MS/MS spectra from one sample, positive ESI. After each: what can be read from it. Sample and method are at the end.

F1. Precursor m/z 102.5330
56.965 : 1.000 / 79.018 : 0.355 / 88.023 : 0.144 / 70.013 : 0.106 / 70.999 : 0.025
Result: No annotation. tR 5.2 min.

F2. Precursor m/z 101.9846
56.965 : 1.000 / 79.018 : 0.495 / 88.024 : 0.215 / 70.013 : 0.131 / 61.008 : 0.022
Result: Unknown. tR 4.8 min.

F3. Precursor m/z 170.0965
170.096 : 1.000 (C12H12N+ precursor) / 93.058 : 0.251 (C6H7N+•) / 92.050 : 0.167 (C6H6N+ (loss of C6H6)) / 128.951 : 0.129 / 87.956 : 0.103 / 146.962 : 0.048 / 86.956 : 0.040 / 55.935 : 0.017 / 84.960 : 0.015 / 113.964 : 0.015 /
86.964 : 0.012 / 98.976 : 0.011 / 88.969 : 0.011 / 88.953 : 0.010 / 116.986 : 0.009 / 65.039 : 0.009 / 134.997 : 0.008 / 146.980 : 0.008 / 56.966 : 0.008 / 154.991 : 0.007 /
76.080 : 0.006 / 58.066 : 0.006
Result: Composition C12H12N+; not identified further. Likely class: Benzene and substituted derivatives. (p = 1.00). tR 6.1 min.

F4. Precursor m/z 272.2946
272.294 : 1.000 (C17H38NO+ precursor) / 62.061 : 0.199 (C2H8NO+) / 57.071 : 0.193 (C4H9+) / 71.086 : 0.107 (C5H11+) / 85.102 : 0.054 (C6H13+ (loss of C11H25NO))
Result: Likely formula C17H37NO ([M+H]+, ion C17H38NO+). (p = 0.99). tR 6.1 min.
Candidates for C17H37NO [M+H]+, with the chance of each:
CCCCCCCCCCCCCC(C)NCCO (in silico) 0.12
2-pentadecoxyethanamine, CCCCCCCCCCCCCCCOCCN 0.10
other 0.78

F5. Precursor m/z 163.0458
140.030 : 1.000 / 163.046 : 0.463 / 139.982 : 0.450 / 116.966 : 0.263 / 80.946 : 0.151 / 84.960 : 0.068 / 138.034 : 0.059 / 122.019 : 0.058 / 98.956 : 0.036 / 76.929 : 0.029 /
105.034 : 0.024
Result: No confident match or formula. tR 3.9 min.

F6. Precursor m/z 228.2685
228.268 : 1.000 (C15H34N+ precursor) / 57.071 : 0.526 (C4H9+ (loss of C11H25N)) / 71.086 : 0.301 (C5H11+ (loss of C10H23N)) / 85.102 : 0.211 (C6H13+ (loss of C9H21N)) / 95.086 : 0.120 / 163.940 : 0.097 / 186.956 : 0.094 / 109.101 : 0.044 / 81.070 : 0.041 / 67.055 : 0.036 /
84.960 : 0.032 / 56.965 : 0.030 / 128.951 : 0.029 / 69.070 : 0.025 (C5H9+ (loss of C10H25N)) / 55.935 : 0.025 / 146.961 : 0.024 / 90.948 : 0.023 / 56.918 : 0.021
Result: Composition C15H34N+; not identified further. Likely class: Organonitrogen compounds. (p = 1.00). tR 6.1 min.

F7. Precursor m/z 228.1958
95.086 : 1.000 (C7H11+ (loss of C6H15NO2)) / 67.055 : 0.580 (C5H7+ (loss of C8H19NO2)) / 81.070 : 0.555 (C6H9+ (loss of C7H17NO2)) / 109.101 : 0.542 (C8H13+ (loss of C5H13NO2)) / 175.148 : 0.421 (C13H19+ (loss of 2 H2O + NH3)) / 55.055 : 0.356 (C4H7+ (loss of C9H19NO2)) / 83.086 : 0.338 (C6H11+ (loss of C7H15NO2)) / 193.159 : 0.281 (C13H21O+ (loss of H2O + NH3)) / 69.071 : 0.245 (C5H9+ (loss of C8H17NO2)) / 97.101 : 0.223 (C7H13+ (loss of C6H13NO2)) /
114.128 : 0.148 (C7H16N+ (loss of C6H10O2)) / 163.940 : 0.147 / 228.196 : 0.123 (C13H26NO2+ precursor) / 119.086 : 0.122 (C9H11+ (loss of C4H15NO2)) / 93.070 : 0.067 (C7H9+ (loss of C6H17NO2)) / 56.966 : 0.067 / 55.935 : 0.065 / 111.081 : 0.062 (C7H11O+ (loss of C6H15NO)) / 79.055 : 0.061 (C6H7+ (loss of C7H19NO2)) / 133.101 : 0.061 (C10H13+ (loss of C3H13NO2)) /
176.938 : 0.060 / 211.169 : 0.055 (C13H23O2+ (loss of NH3)) / 97.065 : 0.053 (C6H9O+ (loss of C7H17NO)) / 209.981 : 0.052 / 137.097 : 0.050 / 123.117 : 0.049 (C9H15+ (loss of C4H11NO2)) / 57.071 : 0.048 (C4H9+ (loss of C9H17NO2)) / 176.981 : 0.043
Result: Composition C13H26NO2+; not identified further. (p = 1.00). tR 4.8 min.

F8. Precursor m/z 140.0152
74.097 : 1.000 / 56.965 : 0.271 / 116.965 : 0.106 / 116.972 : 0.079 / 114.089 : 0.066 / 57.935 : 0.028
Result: Unassigned. tR 4.3 min.

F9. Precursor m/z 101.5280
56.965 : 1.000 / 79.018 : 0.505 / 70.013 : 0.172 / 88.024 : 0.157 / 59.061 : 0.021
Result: Not annotated. tR 5.2 min.

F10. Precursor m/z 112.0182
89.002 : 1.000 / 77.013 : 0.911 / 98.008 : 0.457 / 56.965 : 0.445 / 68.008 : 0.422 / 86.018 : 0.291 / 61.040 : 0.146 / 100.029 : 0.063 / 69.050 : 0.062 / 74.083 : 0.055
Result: No confident match or formula. tR 5.1 min.

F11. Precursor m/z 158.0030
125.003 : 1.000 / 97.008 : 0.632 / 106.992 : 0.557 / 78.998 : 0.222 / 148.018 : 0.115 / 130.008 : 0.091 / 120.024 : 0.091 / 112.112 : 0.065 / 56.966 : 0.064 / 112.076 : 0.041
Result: No confident match or formula. tR 4.6 min.

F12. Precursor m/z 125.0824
125.082 : 1.000 (C5H9N4+ precursor) / 84.056 : 0.131 (C3H6N3+ (loss of C2H3N)) / 84.045 : 0.071 / 84.960 : 0.063 / 83.061 : 0.036 (C4H7N2+ (loss of CH2N2)) / 102.022 : 0.020 / 107.061 : 0.010 / 80.869 : 0.009 / 97.076 : 0.009 / 97.064 : 0.009 /
82.960 : 0.009 / 79.055 : 0.008 / 83.049 : 0.008
Result: Composition C5H9N4+; not identified further. (p = 0.99). tR 6.1 min.

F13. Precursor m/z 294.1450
294.145 : 1.000 (C14H20N3O4+ precursor) / 56.050 : 0.848 (C3H6N+) / 248.103 : 0.331 (C12H14N3O3+ (loss of C2H6O)) / 266.114 : 0.124 (C12H16N3O4+ (loss of C2H4)) / 220.072 : 0.112 (C10H10N3O3+ (loss of C4H10O)) / 98.024 : 0.075 (C4H4NO2+ (loss of C10H16N2O2)) / 80.014 : 0.049 (C4H2NO+) / 176.082 : 0.034 / 56.965 : 0.026 / 133.885 : 0.026 /
194.092 : 0.025 / 105.045 : 0.025 / 223.052 : 0.024 / 145.000 : 0.023 / 70.029 : 0.022 / 130.834 : 0.021 / 76.973 : 0.021 / 120.106 : 0.020
Result: Likely formula C14H19N3O4 ([M+H]+, ion C14H20N3O4+). (p = 0.74). tR 4.6 min.

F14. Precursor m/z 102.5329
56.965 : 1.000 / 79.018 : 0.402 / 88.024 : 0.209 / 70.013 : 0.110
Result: Not annotated. tR 3.8 min.

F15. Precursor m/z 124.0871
124.087 : 1.000 (C6H10N3+ precursor) / 83.061 : 0.116 (C4H7N2+ (loss of C2H3N)) / 107.061 : 0.037 (C6H7N2+ (loss of NH3)) / 96.045 : 0.037 / 112.039 : 0.017 / 101.025 : 0.016 / 81.015 : 0.008 / 81.053 : 0.006
Result: Composition C6H10N3+; not identified further. Likely class: Diazines. (p = 1.00). tR 4.1 min.

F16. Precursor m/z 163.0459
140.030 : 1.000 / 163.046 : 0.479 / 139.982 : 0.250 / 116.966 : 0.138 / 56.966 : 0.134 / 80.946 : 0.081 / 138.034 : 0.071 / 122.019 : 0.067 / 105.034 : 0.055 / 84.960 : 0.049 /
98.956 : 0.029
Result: No annotation. tR 4.8 min.

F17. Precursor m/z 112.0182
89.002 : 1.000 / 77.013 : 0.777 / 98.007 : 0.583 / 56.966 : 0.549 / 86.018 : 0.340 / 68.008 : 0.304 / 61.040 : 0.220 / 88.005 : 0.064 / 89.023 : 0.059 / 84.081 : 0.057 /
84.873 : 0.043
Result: Unassigned. tR 4.3 min.

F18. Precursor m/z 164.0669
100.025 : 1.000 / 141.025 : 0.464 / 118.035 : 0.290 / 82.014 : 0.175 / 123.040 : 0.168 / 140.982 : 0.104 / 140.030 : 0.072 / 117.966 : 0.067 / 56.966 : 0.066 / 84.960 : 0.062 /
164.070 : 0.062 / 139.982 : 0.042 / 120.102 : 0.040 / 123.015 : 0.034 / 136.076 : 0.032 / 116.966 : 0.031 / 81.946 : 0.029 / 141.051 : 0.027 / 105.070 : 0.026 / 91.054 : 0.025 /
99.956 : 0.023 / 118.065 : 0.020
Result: No confident match or formula. tR 3.8 min.

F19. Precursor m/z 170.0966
170.096 : 1.000 (C12H12N+ precursor) / 93.058 : 0.240 (C6H7N+•) / 92.050 : 0.182 (C6H6N+ (loss of C6H6)) / 128.951 : 0.077 / 87.956 : 0.076 / 146.961 : 0.031 / 55.935 : 0.020 / 86.956 : 0.020 / 98.976 : 0.018 / 153.070 : 0.010 (C12H9+ (loss of NH3)) /
146.982 : 0.010 / 116.986 : 0.008 / 86.964 : 0.007 / 56.966 : 0.006 / 113.964 : 0.006 / 105.967 : 0.006 / 143.085 : 0.005
Result: Composition C12H12N+; not identified further. Likely class: Benzene and substituted derivatives. (p = 1.00). tR 5.9 min.

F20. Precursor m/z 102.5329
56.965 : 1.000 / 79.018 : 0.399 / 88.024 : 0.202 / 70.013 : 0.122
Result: No annotation. tR 4.3 min.

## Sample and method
Mass spectrometer: Q Exactive Plus
This injection: setting: city: McLoud; state: OK; method: C18 reverse phase, positive mode, Q Exactive Plus; material: backyard soil; extract: methanol/dichloromethane/ethyl acetate/acetonitrile 1:1:1:1
Study: Universtiy of Oklahoma USA soils 2019
